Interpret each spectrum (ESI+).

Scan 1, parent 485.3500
strong (>30%): 70.0654 [C4H8N+] 485.3494 [precursor]
medium (5-30%): 91.0548 [C7H7+] 93.0700 [C7H9+] 112.0871 [C5H10N3+] 115.0871 [C5H11N2O+] 116.0706 [C5H10NO2+] 130.0496 [C5H8NO3+] 143.0854 [C11H11+] 147.0768 [C5H11N2O3+] 158.0929 [C6H12N3O2+] 175.1193 [C6H15N4O2+] 184.0734
weak (<5%): 60.0562 81.0702 [C6H9+] 84.0443 [C4H6NO+] 96.9756 96.9817 104.1071 [C5H14NO+] 105.0703 [C8H9+] 105.0945 114.1029 [C5H12N3+] 131.0862 [C10H11+] 373.6715
What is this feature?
Ion formula probably C28H45N4O3+. Class: Carboxylic acids and derivatives. Confidence 0.59. Retention time: 352 s.

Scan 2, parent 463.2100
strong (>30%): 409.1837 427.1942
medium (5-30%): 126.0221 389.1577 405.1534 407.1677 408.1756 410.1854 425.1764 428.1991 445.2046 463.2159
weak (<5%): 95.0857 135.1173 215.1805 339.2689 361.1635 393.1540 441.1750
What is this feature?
No annotation. Retention time: 296 s.

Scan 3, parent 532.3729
strong (>30%): 86.0965 [C5H12N+] 104.1071 [C5H14NO+] 473.3021 [C23H47NaO6P+ (C3H9N lost)]
medium (5-30%): 72.0813 146.9821 [C2H5NaO4P+] 184.0736 532.3766 [precursor]
weak (<5%): 76.9935 154.8800 161.9375 170.8659 181.1954 253.0458 271.9845
Which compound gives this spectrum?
Level 3: C26H56NO6P | [M+Na]+ | LPC O-18:0 or isomer. The spectrum gives chain length, not branching or attachment site. Retention time: 424 s.

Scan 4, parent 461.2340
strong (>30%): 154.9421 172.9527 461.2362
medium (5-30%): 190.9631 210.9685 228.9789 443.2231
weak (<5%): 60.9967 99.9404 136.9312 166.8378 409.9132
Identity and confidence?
Unknown. Retention time: 421 s.

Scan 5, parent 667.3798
strong (>30%): 70.0655 [C4H8N+] 72.0811 [C4H10N+] 84.0810 [C5H10N+] 86.0966 [C5H12N+] 120.0809 [C8H10N+] 129.1025
medium (5-30%): 56.0500 [C3H6N+] 74.0605 [C3H8NO+] 84.0446 [C4H6NO+] 102.0552 [C4H8NO2+] 104.0527 110.0714 [C5H8N3+] 136.0759 [C8H10NO+] 159.0924 [C10H11N2+]
weak (<5%): 55.0550 87.0552 [C3H7N2O+] 87.0997 116.0703 [C5H10NO2+] 121.0849 130.0869 [C6H12NO2+] 157.0975 [C7H13N2O2+] 162.0552 [C9H8NO2+] 169.0983 197.1288 [C10H17N2O2+]
Best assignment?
C33H52N6NaO7+; most likely C33H52N6O7 as [M+Na]+. No structure assigned. This ion alone may not settle the call. Confidence 0.91. Retention time: 237 s.

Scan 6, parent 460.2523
strong (>30%): 126.0221 [C2H8NO3S+] 208.0642 [C7H14NO4S+] 335.2375 [C24H31O+] 460.2529 [precursor]
medium (5-30%): 70.0656 [C4H8N+] 85.0651 [C5H9O+] 86.0966 [C5H12N+] 129.1022 157.1014 [C12H13+] 159.1166 [C12H15+] 183.1172 [C14H15+] 197.1319 [C15H17+] 199.1479 [C15H19+] 209.1336 [C16H17+] 211.1488 [C16H19+] 225.1646 [C17H21+] 227.1438 [C16H19O+] 235.1483 [C18H19+] 253.1588 [C18H21O+] 317.2271 [C24H29+] 336.2412
weak (<5%): 107.0857 120.0809 [C8H10N+] 155.0853 169.1021 223.1481 [C17H19+] 261.1635 293.2272 [C22H29+]
Which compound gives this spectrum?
Ion formula probably C26H38NO4S+. Confidence 0.53. Retention time: 244 s.

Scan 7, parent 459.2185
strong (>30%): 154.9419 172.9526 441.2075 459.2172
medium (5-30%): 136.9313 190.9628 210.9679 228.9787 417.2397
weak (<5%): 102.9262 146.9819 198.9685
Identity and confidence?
No annotation. Retention time: 392 s.

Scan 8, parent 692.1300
strong (>30%): 70.0655 [C4H8N+] 72.0811 [C4H10N+] 84.0447 [C4H6NO+] 84.0810 [C5H10N+] 86.0966 [C5H12N+] 129.1025
medium (5-30%): 55.0548 [C4H7+] 56.0500 [C3H6N+] 74.0603 [C3H8NO+] 87.0556 [C3H7N2O+] 101.0711 [C4H9N2O+] 102.0552 [C4H8NO2+] 104.0530 [C4H10NS+] 110.0715 [C5H8N3+] 120.0809 [C8H10N+] 136.0757 [C8H10NO+]
weak (<5%): 60.0449 61.0110 69.0703 71.0688 127.0872 129.0659 130.1054 159.0919 683.6703
Best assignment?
Level 4: C18H34N3O23S+. Retention time: 273 s.

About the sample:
Sample origin: Mus musculus
Mass spectrometer: Q Exactive
Sample: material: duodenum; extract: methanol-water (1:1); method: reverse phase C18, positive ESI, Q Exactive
Study: ABX 3D Mouse Plates 1-16
